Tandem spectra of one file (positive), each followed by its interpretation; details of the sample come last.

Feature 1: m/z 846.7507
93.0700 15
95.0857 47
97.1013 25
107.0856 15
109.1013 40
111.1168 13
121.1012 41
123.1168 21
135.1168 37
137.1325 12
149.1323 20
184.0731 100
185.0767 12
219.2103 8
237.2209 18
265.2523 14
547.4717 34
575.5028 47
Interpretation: Level 3: TG 50:3 | C53H96O6 | [M+NH4]+. Retention 69.0 min.
Peaks:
  93.0700: C7H9+
  95.0857: C7H11+
  97.1013: C7H13+
  107.0856: C8H11+
  109.1013: C8H13+
  111.1168: C8H15+
  121.1012: C9H13+
  123.1168: C9H15+
  135.1168: C10H15+
  137.1325: C10H17+
  149.1323: C11H17+
  219.2103: C16H27+
  237.2209: C16H29O+
  265.2523: C18H33O+
  547.4717: C35H63O4+
  575.5028: C37H67O4+

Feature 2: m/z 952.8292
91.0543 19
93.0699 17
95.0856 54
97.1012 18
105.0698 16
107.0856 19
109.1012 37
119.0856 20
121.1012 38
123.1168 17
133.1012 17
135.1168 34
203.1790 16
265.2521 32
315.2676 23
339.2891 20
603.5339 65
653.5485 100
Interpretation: Level 3: TG 58:6 | C61H106O6 | [M+NH4]+. Retention 70.4 min.
Peaks:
  91.0543: C7H7+
  93.0699: C7H9+
  95.0856: C7H11+
  97.1012: C7H13+
  105.0698: C8H9+
  107.0856: C8H11+
  109.1012: C8H13+
  119.0856: C9H11+
  121.1012: C9H13+
  123.1168: C9H15+
  133.1012: C10H13+
  135.1168: C10H15+
  203.1790: C15H23+
  265.2521: C18H33O+
  315.2676: C22H35O+
  339.2891: C21H39O3+
  603.5339: C39H71O4+
  653.5485: C43H73O4+

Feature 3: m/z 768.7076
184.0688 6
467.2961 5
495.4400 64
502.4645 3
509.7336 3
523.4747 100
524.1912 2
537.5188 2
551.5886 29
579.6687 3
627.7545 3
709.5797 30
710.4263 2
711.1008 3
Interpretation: triacylglycerol; TG 44:0; C47H90O6; [M+NH4]+. Retention 69.0 min.
Peaks:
  495.4400: C31H59O4+

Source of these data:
Source: Homo sapiens
Mass spectrometer: LTQ Orbitrap Velos
Preparation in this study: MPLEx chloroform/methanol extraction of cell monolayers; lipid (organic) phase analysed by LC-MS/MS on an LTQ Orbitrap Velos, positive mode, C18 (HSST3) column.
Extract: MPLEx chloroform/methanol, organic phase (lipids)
Strain: Calu-3
Material: cultured lung cells, lipid extract
Time: 0 h
Treatment: pandemic H1N1 influenza virus (Cal04)
Method: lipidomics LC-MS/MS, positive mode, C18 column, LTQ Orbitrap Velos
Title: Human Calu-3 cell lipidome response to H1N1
